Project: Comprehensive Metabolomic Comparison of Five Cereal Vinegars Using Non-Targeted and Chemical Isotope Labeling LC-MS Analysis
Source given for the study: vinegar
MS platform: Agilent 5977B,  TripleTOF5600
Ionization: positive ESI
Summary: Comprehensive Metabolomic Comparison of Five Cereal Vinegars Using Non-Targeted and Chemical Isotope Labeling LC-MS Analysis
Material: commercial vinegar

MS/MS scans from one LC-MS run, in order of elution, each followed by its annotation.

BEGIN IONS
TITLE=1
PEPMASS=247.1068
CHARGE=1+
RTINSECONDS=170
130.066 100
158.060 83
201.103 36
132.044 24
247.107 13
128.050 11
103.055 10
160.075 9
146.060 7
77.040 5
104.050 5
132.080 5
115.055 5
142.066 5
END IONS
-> Assigned ions: 201.103 C12H13N2O+, 158.060 C10H8NO+, 132.044 C8H6NO+, 130.066 C9H8N+. C13H15N2O3+; most likely C13H14N2O3 as [M+H]+. No structure assigned. Likely class: Carboxylic acids and derivatives. Estimated probability 0.94.
Ranked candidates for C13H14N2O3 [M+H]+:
- 0.10 CC1NC(C(=O)O)CC12C(=O)Nc1ccccc12 (in silico)
- 0.03 CC1NC(C)C2(OC1=O)C(=O)Nc1ccccc12 (in silico)
- 0.87 something else

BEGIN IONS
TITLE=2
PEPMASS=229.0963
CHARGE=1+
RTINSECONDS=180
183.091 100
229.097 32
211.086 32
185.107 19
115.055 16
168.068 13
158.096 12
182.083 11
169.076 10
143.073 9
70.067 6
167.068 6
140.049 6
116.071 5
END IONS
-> Fragments: 211.086 C13H11N2O+, 183.091 C12H11N2+. C13H13N2O2+; most likely C13H12N2O2 as [M+H]+. No structure assigned. Estimated probability 0.93.

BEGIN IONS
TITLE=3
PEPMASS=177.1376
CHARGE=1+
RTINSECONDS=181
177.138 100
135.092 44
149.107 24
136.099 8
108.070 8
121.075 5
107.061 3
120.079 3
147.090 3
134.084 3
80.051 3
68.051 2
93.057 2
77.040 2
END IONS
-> Assigned ions: 149.107 C9H13N2+, 135.092 C8H11N2+, 121.075 C7H9N2+, 107.061 C6H7N2+. C11H17N2+; most likely C11H16N2 as [M+H]+. No structure assigned. Estimated probability 0.99.
Ranked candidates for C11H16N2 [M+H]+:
- 0.16 1,2,3,4,6,7,8,9-octahydropyrido[1,2-a]benzimidazole, C1CCc2c(nc3n2CCCC3)C1
- 0.84 something else

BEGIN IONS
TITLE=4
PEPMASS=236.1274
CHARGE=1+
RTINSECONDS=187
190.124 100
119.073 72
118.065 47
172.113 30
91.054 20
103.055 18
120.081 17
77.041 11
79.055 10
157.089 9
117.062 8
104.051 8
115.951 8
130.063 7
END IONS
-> Fragments: 190.124 C12H16NO+, 172.113 C12H14N+, 118.065 C8H8N+, 91.054 C7H7+. C13H18NO3+; most likely C13H17NO3 as [M+H]+. No structure assigned. Likely class: Carboxylic acids and derivatives. Estimated probability 0.92.
Ranked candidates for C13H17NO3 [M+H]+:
- 0.19 CC(=O)C(C)NC(Cc1ccccc1)C(=O)O (in silico)
- 0.81 something else

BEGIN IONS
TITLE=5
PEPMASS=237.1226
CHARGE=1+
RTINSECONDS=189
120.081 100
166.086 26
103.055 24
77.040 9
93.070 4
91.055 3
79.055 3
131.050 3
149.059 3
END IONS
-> Fragments: 166.086 C9H12NO2+, 120.081 C8H10N+, 103.055 C8H7+. C12H17N2O3+; most likely C12H16N2O3 as [M+H]+. No structure assigned. Likely class: Carboxylic acids and derivatives. Estimated probability 0.97.
Ranked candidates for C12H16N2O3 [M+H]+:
- 0.14 2-(ethylcarbamoylamino)-3-phenylpropanoic acid, CCNC(=O)NC(Cc1ccccc1)C(=O)O
- 0.11 Ala-phe, CC(N)C(=O)NC(Cc1ccccc1)C(=O)O
- 0.05 beta-Ala-Phe, NCCC(=O)NC(Cc1ccccc1)C(=O)O
- 0.70 something else

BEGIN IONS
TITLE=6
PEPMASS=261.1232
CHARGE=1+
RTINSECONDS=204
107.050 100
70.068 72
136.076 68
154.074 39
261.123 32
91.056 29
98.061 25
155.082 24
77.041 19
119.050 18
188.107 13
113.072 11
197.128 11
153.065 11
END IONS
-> Characteristic ions: 136.076 tyrosine immonium, 107.050 hydroxybenzyl. Putatively cyclo(tyrosyl-prolyl) (C14H16N2O3, [M+H]+): O=C1NC(Cc2ccc(O)cc2)C(=O)N2CCCC12. Class: Organic acids and derivatives / Carboxylic acids and derivatives.

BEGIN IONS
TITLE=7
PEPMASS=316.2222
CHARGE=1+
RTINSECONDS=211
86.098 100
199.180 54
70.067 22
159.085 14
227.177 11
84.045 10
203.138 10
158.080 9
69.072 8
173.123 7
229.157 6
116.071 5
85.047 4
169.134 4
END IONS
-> Assigned ions: 199.180 C11H23N2O+, 86.098 C5H12N+. C15H30N3O4+; most likely C15H29N3O4 as [M+H]+. No structure assigned. Estimated probability 0.94.

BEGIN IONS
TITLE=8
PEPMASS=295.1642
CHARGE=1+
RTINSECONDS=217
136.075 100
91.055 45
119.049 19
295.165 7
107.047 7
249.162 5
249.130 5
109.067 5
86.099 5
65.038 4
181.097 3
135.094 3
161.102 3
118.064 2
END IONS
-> Assigned ions: 136.075 C8H10NO+, 91.055 C7H7+. [M+H]+ of C15H22N2O4: H-Tyr-Leu-OH, CC(C)CC(NC(=O)C(N)Cc1ccc(O)cc1)C(=O)O, or an isomer much like it. Likely class: Carboxylic acids and derivatives. Estimated probability 0.92.
Ranked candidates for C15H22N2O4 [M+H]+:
- 0.20 H-Tyr-Leu-OH, CC(C)CC(NC(=O)C(N)Cc1ccc(O)cc1)C(=O)O
- 0.09 H-Tyr-Ile-OH, CCC(C)C(NC(=O)C(N)Cc1ccc(O)cc1)C(=O)O
- 0.71 something else

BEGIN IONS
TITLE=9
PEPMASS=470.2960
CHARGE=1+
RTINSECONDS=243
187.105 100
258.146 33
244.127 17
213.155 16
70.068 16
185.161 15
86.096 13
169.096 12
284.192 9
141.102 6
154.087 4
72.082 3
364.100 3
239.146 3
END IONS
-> Main product ions: 284.192 C9H26N5O5+, 258.146 C11H20N3O4+, 141.102 C7H13N2O+, 86.096 C5H12N+. C22H40N5O6+; most likely C22H39N5O6 as [M+H]+. No structure assigned. Likely class: Polypeptides. Estimated probability 0.92.

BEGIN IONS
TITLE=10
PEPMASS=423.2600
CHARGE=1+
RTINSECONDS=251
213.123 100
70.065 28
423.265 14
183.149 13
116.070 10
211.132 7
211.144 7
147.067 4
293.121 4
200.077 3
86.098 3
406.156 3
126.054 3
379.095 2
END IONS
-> C21H35N4O5+; most likely C21H34N4O5 as [M+H]+. No structure assigned. Likely class: Polypeptides. Estimated probability 0.93.
Ranked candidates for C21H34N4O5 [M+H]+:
- 0.07 CC(C)CC(NC(=O)C1CCCN1)C(=O)N1CCCC1C(=O)N1CCCC1C(=O)O (in silico)
- 0.06 CCC(C)C(NC(=O)C1CCCN1)C(=O)N1CCCC1C(=O)N1CCCC1C(=O)O (in silico)
- 0.87 something else

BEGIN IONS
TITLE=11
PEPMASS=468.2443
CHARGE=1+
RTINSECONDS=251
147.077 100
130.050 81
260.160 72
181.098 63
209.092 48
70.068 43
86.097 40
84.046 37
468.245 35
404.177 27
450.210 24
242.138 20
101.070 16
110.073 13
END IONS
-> Fragment formulas: 260.160 C11H22N3O4+, 181.098 C9H13N2O2+, 147.077 C5H11N2O3+, 130.050 C5H8NO3+. C21H34N5O7+; most likely C21H33N5O7 as [M+H]+. No structure assigned. Likely class: Polypeptides. Estimated probability 0.94.

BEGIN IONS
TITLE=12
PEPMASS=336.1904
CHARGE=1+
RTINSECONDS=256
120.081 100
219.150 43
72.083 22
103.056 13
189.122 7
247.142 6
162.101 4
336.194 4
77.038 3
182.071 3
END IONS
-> Fragments: 219.150 C13H19N2O+, 120.081 C8H10N+. C17H26N3O4+; most likely C17H25N3O4 as [M+H]+. No structure assigned. Estimated probability 0.97.
Ranked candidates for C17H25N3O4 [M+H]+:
- 0.45 Phe-Val-Ala, CC(NC(=O)C(NC(=O)C(N)Cc1ccccc1)C(C)C)C(=O)O
- 0.08 Phe-Ala-Val, CC(NC(=O)C(N)Cc1ccccc1)C(=O)NC(C(=O)O)C(C)C
- 0.47 something else
